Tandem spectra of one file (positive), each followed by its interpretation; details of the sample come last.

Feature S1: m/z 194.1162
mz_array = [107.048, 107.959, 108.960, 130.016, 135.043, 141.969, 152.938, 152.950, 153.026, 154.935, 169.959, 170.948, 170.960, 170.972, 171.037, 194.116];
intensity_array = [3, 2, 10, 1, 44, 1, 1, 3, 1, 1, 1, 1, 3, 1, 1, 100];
assignment = ["C7H7O+ loss of C4H9NO", "", "", "", "C8H7O2+ loss of C3H9N", "", "", "", "", "", "", "", "", "", "", "C11H16NO2+ precursor"]
Assignment: The ion is C11H16NO2+. Confidence 0.96. It comes off at 0.6 min.
Candidates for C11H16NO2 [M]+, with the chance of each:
- (4-carboxyphenyl)methyl-trimethylazanium, C[N+](C)(C)Cc1ccc(C(=O)O)cc1 (0.49)
- other (0.51)

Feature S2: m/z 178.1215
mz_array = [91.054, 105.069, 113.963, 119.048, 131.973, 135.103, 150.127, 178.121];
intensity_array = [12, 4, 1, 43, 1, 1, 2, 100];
assignment = ["C7H7+ loss of C4H9NO", "C8H9+ loss of C3H7NO", "", "C8H7O+ loss of C3H9N", "", "", "", "C11H16NO+ precursor"]
Assignment: The ion is C11H16NO+. Confidence 1.00. It comes off at 0.6 min.
Candidates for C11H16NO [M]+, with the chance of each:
- trimethyl(phenacyl)azanium, C[N+](C)(C)CC(=O)c1ccccc1 (0.51)
- other (0.49)

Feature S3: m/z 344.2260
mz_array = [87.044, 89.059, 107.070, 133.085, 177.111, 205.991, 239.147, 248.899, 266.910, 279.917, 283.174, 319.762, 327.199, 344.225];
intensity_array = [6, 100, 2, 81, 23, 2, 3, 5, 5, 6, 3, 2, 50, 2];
assignment = ["C4H7O2+", "C4H9O2+", "", "C6H13O3+", "C8H17O4+ loss of C6H17NO4", "", "", "", "", "", "", "", "C14H31O8+ loss of NH3", "C14H34NO8+ precursor"]
Assignment: [M+NH4]+ of C14H30O8: heptaethylene glycol, OCCOCCOCCOCCOCCOCCOCCO, or an isomer much like it. Likely class: Organooxygen compounds. Confidence 0.98. It comes off at 0.7 min.
Candidates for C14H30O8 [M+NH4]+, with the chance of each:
- heptaethylene glycol, OCCOCCOCCOCCOCCOCCOCCO (0.48)
- other (0.52)

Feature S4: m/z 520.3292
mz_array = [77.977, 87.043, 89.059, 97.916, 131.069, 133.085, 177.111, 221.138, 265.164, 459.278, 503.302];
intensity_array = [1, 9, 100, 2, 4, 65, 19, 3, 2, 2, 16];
assignment = ["", "C4H7O2+", "C4H9O2+", "", "C6H11O3+", "C6H13O3+", "C8H17O4+", "C10H21O5+", "", "", "C22H47O12+ loss of NH3"]
Assignment: Level 2: undecaethylene glycol | C22H46O12 | [M+NH4]+ | OCCOCCOCCOCCOCCOCCOCCOCCOCCOCCOCCO. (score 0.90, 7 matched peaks). It comes off at 3.0 min.

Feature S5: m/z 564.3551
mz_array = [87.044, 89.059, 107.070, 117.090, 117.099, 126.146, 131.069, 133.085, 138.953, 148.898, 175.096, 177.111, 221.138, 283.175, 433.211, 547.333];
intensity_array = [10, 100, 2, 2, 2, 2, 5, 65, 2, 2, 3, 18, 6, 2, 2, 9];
assignment = ["C4H7O2+", "C4H9O2+", "", "C6H13O2+", "", "", "C6H11O3+", "C6H13O3+", "", "", "C8H15O4+", "C8H17O4+", "C10H21O5+", "", "", "C24H51O13+ loss of NH3"]
Assignment: dodecaethylene glycol, C24H50O13, [M+NH4]+, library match (level 2). SMILES OCCOCCOCCOCCOCCOCCOCCOCCOCCOCCOCCOCCO. Class: Organooxygen compounds. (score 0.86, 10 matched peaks). It comes off at 3.1 min.

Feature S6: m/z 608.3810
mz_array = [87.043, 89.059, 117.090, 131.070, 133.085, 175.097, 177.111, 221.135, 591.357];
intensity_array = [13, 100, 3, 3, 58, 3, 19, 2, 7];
assignment = ["C4H7O2+", "C4H9O2+", "C6H13O2+", "", "C6H13O3+", "", "C8H17O4+", "", ""]
Assignment: Level 3: C26H54O14 | [M+NH4]+ | HO-PEG13-OH or isomer | OCCOCCOCCOCCOCCOCCOCCOCCOCCOCCOCCOCCOCCO. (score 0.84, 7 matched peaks). It comes off at 3.1 min.

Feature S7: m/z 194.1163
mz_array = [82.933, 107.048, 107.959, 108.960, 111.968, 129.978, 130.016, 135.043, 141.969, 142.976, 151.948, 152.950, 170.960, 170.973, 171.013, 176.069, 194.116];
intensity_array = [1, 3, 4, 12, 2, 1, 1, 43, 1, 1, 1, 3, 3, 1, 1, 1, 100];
assignment = ["", "C7H7O+ loss of C4H9NO", "", "", "", "", "", "C8H7O2+ loss of C3H9N", "", "", "", "", "", "", "", "", "C11H16NO2+ precursor"]
Assignment: The ion is C11H16NO2+. Confidence 0.96. It comes off at 4.3 min.
Candidates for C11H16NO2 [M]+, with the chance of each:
- (4-carboxyphenyl)methyl-trimethylazanium, C[N+](C)(C)Cc1ccc(C(=O)O)cc1 (0.49)
- other (0.51)

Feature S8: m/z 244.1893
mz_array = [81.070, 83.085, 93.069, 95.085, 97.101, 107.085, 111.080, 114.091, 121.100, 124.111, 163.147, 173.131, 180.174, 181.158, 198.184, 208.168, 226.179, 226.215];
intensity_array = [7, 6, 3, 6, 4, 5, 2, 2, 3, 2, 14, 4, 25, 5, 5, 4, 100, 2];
assignment = ["C6H9+ loss of C7H17NO3", "C6H11+ loss of C7H15NO3", "", "C7H11+ loss of C6H15NO3", "C7H13+ loss of C6H13NO3", "C8H11+ loss of C5H15NO3", "", "", "", "", "C12H19+ loss of CH7NO3", "", "C12H22N+ loss of CH2O2 + H2O", "C12H21O+ loss of CH5NO2", "C12H24NO+ loss of CH2O2", "C13H22NO+ loss of 2 H2O", "C13H24NO2+ loss of H2O", ""]
Assignment: Likely formula C13H25NO3 ([M+H]+, ion C13H26NO3+). Likely class: Fatty Acyls. Confidence 0.99. It comes off at 4.6 min.
Candidates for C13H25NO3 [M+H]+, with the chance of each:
- 13-amino-13-oxotridecanoic acid, NC(=O)CCCCCCCCCCCC(=O)O (in silico) (0.21)
- other (0.79)

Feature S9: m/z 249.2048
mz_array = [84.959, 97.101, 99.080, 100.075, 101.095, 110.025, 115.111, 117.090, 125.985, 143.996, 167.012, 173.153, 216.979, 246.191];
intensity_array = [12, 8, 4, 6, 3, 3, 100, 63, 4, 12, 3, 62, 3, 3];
assignment = ["", "C7H13+ loss of C6H16O4", "", "", "", "", "C7H15O+ loss of C6H14O3", "C6H13O2+ loss of C7H16O2", "", "", "", "C10H21O2+ loss of C3H8O2", "", ""]
Assignment: Likely formula C13H28O4 ([M+H]+, ion C13H29O4+). Likely class: Organooxygen compounds. Confidence 0.99. It comes off at 5.0 min.
Candidates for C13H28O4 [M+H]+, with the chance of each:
- Tri(propylene glycol) butyl ether, CCCCOCC(C)OCC(C)OCC(C)O (0.30)
- 2-[2-(2-butoxypropoxy)propoxy]propan-1-ol, CCCCOC(C)COC(C)COC(C)CO (0.08)
- 1-[1-(2-butoxypropoxy)propan-2-yloxy]propan-2-ol, CCCCOC(C)COCC(C)OCC(C)O (0.04)
- other (0.58)

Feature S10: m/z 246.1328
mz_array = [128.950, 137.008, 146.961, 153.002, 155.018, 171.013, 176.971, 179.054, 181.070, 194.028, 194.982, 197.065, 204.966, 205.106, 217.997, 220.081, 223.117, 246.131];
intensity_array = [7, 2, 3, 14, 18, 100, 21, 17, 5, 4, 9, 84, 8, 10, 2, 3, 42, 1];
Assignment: Not annotated. It comes off at 5.1 min.

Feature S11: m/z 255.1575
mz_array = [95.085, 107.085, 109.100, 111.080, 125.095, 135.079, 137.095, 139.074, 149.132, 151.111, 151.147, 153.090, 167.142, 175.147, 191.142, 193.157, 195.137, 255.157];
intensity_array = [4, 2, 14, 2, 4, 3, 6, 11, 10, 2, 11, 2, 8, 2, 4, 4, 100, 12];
assignment = ["", "", "C8H13+ loss of C6H10O4", "", "", "", "C9H13O+ loss of C5H10O3", "C8H11O2+ loss of C6H12O2", "C11H17+ loss of C3H6O4", "", "C11H19+ loss of C3H4O4", "", "C11H19O+ loss of C3H4O3", "", "", "", "C12H19O2+ loss of C2H4O2", "C14H23O4+ precursor"]
Assignment: The ion is C14H23O4+. Confidence 0.99. It comes off at 5.2 min.

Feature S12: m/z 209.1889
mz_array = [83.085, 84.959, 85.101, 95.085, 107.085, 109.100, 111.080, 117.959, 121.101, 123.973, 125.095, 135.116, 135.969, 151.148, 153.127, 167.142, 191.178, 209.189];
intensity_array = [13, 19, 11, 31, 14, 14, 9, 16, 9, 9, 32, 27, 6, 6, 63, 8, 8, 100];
assignment = ["C6H11+ loss of C8H14O", "", "C6H13+ loss of C8H12O", "C7H11+ loss of C7H14O", "C8H11+ loss of C6H14O", "C8H13+ loss of C6H12O", "C7H11O+ loss of C7H14", "", "C9H13+ loss of C5H12O", "", "C8H13O+ loss of C6H12", "C10H15+ loss of C4H10O", "", "C11H19+ loss of C3H6O", "C10H17O+ loss of C4H8", "C11H19O+ loss of C3H6", "C14H23+ loss of H2O", "C14H25O+ precursor"]
Assignment: The ion is C14H25O+. Confidence 1.00. It comes off at 5.5 min.

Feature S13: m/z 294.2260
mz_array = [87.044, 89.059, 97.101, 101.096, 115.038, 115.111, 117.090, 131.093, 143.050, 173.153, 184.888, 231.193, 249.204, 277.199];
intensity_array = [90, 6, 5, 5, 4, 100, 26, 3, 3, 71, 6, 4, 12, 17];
assignment = ["C4H7O2+", "C4H9O2+", "C7H13+ loss of C7H19NO5", "C6H13O+ loss of C8H19NO4", "C5H7O3+ loss of C9H25NO2", "C7H15O+ loss of C7H17NO4", "C6H13O2+ loss of C8H19NO3", "", "", "C10H21O2+ loss of C4H11NO3", "", "", "C13H29O4+ loss of CH3NO", "C14H29O5+ loss of NH3"]
Assignment: Likely formula C14H28O5 ([M+NH4]+, ion C14H32NO5+). Confidence 0.98. It comes off at 5.7 min.
Candidates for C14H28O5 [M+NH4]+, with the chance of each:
- 2-[2-(2-butoxypropoxy)propoxy]propyl formate, CCCCOC(C)COC(C)COC(C)COC=O (0.09)
- CCCCOCC(C)OCC(C)OCC(C)OC=O (in silico) (0.07)
- CCCCOCCCOCCCOCCCOC=O (in silico) (0.03)
- 2-[2-(2-butan-2-yloxypropoxy)propoxy]propyl formate, CCC(C)OC(C)COC(C)COC(C)COC=O (0.03)
- other (0.78)

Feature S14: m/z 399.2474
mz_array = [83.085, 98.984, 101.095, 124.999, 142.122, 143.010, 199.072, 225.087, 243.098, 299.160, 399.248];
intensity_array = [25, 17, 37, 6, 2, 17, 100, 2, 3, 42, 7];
assignment = ["C6H11+", "H4O4P+", "C6H13O+", "C2H6O4P+", "", "C2H8O5P+", "C6H16O5P+", "C8H18O5P+ loss of C10H22O2", "C8H20O6P+ loss of C10H20O", "C12H28O6P+ loss of C6H12O", "C18H40O7P+ precursor"]
Assignment: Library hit: Tri(butoxyethyl)phosphate; C18H39O7P; [M+H]+; CCCCOCCOP(=O)(OCCOCCCC)OCCOCCCC. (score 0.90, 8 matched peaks). It comes off at 5.9 min.

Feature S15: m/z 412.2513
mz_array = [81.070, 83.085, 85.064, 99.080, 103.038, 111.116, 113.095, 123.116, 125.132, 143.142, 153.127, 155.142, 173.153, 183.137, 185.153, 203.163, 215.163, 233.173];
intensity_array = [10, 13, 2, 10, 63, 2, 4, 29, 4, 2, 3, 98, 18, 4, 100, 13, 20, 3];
assignment = ["C6H9+", "C6H11+", "", "C6H11O+", "C4H7O3+", "", "", "C9H15+", "C9H17+", "", "", "C10H19O+", "C10H21O2+", "C11H19O2+", "C11H21O2+", "C11H23O3+", "C12H23O3+ loss of C6H15NO6", ""]
Assignment: Likely formula C18H34O9 ([M+NH4]+, ion C18H38NO9+). Confidence 0.96. It comes off at 5.9 min.

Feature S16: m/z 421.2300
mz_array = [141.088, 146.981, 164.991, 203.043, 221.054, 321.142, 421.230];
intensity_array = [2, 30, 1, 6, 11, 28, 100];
assignment = ["C6H14NaO2+", "C2H5NaO4P+", "", "C6H13NaO4P+", "C6H15NaO5P+", "C12H27NaO6P+ loss of C6H12O", "C18H39NaO7P+ precursor"]
Assignment: Likely formula C18H39O7P ([M+Na]+, ion C18H39NaO7P+). Likely class: Organic phosphoric acids and derivatives. Confidence 1.00. It comes off at 5.9 min.
Candidates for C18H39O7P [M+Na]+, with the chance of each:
- Tri(butoxyethyl)phosphate, CCCCOCCOP(=O)(OCCOCCCC)OCCOCCCC (0.17)
- other (0.83)

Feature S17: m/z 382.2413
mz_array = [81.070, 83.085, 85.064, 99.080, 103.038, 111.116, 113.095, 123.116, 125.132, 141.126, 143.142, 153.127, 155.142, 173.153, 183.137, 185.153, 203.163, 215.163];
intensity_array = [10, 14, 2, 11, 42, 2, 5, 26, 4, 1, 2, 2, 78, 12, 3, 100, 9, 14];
assignment = ["C6H9+", "C6H11+", "", "C6H11O+", "C4H7O3+", "", "C7H13O+", "C9H15+", "C9H17+", "", "", "", "C10H19O+", "C10H21O2+", "", "C11H21O2+ loss of C6H15NO6", "C11H23O3+ loss of C6H13NO5", "C12H23O3+ loss of C5H13NO5"]
Assignment: Likely formula C17H32O8 ([M+NH4]+, ion C17H36NO8+). Confidence 0.96. It comes off at 5.9 min.

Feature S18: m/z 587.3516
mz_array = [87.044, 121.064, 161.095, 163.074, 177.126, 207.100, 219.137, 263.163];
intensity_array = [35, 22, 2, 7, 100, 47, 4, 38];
assignment = ["C4H7O2+", "C8H9O+", "", "C10H11O2+", "C12H17O+", "C12H15O3+", "", "C16H23O3+"]
Assignment: Best structure, with high confidence: Cc1cc(CCC(=O)OCCOCCOCCOC(=O)CCc2cc(C)c(O)c(C(C)(C)C)c2)cc(C(C)(C)C)c1O (C34H50O8, [M+H]+). Likely class: Benzene and substituted derivatives. Confidence 0.92. It comes off at 6.0 min.
Candidates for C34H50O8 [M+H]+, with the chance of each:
- Cc1cc(CCC(=O)OCCOCCOCCOC(=O)CCc2cc(C)c(O)c(C(C)(C)C)c2)cc(C(C)(C)C)c1O (0.92)
- other (0.08)

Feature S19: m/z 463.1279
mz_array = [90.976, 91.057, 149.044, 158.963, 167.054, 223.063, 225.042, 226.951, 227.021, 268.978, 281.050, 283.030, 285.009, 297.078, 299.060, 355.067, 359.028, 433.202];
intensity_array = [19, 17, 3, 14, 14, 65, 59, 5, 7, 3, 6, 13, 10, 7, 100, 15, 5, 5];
assignment = ["", "C4H11S+", "", "", "", "", "", "", "", "", "C16H7F2N2O+ loss of C7H15FO2S", "", "", "", "", "", "C17H9F2N2O3S+ loss of C6H13F", ""]
Assignment: The ion is C23H22F3N2O3S+. Confidence 0.99. It comes off at 6.1 min.

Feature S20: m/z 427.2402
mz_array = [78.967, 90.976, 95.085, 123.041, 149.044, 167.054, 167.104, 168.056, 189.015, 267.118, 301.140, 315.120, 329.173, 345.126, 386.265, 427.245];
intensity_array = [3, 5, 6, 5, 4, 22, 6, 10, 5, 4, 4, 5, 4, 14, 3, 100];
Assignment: Unassigned. It comes off at 6.2 min.

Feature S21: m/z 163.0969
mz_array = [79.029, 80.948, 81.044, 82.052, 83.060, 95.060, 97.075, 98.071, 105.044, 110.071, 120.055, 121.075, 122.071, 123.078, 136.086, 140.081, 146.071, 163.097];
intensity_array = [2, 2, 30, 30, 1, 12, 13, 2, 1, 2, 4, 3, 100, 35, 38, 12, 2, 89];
assignment = ["", "", "C4H5N2+ loss of C4H6N2", "", "", "C5H7N2+ loss of C3H4N2", "C5H9N2+ loss of C3H2N2", "", "", "", "", "", "C6H8N3+ loss of C2H3N", "C6H9N3+•", "C7H10N3+ loss of HCN", "", "", "C8H11N4+ precursor"]
Assignment: The ion is C8H11N4+. Confidence 1.00. It comes off at 6.3 min.

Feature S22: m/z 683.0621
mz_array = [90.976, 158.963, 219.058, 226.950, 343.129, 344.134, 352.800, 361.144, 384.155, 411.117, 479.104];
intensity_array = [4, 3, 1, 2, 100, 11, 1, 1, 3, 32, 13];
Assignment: Unknown. It comes off at 7.0 min.

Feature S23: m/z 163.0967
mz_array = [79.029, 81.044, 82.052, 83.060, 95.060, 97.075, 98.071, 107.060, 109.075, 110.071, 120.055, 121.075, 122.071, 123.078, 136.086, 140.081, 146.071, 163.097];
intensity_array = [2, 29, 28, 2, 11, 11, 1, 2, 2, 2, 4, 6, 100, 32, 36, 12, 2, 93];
assignment = ["", "C4H5N2+ loss of C4H6N2", "", "", "C5H7N2+ loss of C3H4N2", "C5H9N2+ loss of C3H2N2", "", "", "", "", "", "C7H9N2+ loss of CH2N2", "C6H8N3+ loss of C2H3N", "C6H9N3+•", "C7H10N3+ loss of HCN", "", "", "C8H11N4+ precursor"]
Assignment: The ion is C8H11N4+. Confidence 1.00. It comes off at 7.0 min.

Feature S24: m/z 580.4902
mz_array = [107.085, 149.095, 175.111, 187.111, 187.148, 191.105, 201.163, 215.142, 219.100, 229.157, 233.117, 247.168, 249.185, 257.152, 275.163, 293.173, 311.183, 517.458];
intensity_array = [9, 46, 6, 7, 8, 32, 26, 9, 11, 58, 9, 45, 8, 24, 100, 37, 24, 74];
assignment = ["C8H11+", "C10H13O+", "C12H15O+", "C13H15O+", "C14H19+", "C12H15O2+", "C15H21+", "C15H19O+", "C13H15O3+", "C16H21O+", "C14H17O3+", "C16H23O2+", "C16H25O2+", "C17H21O2+", "C17H23O3+", "C17H25O4+", "C17H27O5+", "C34H61O3+ loss of CH5NO2"]
Assignment: Likely formula C35H62O5 ([M+NH4]+, ion C35H66NO5+). Confidence 0.98. It comes off at 7.6 min.

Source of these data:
Acquired on: Q Exactive
Study design: Non-targeted LC-MS/MS of seawater dissolved organic matter and sea spray aerosol from a mesocosm experiment with induced phytoplankton blooms. Samples come from three blooms and replicate mesocosm tanks (MART A, B, C), with filter, PPL and methanol blanks.
Run type: blank
Project: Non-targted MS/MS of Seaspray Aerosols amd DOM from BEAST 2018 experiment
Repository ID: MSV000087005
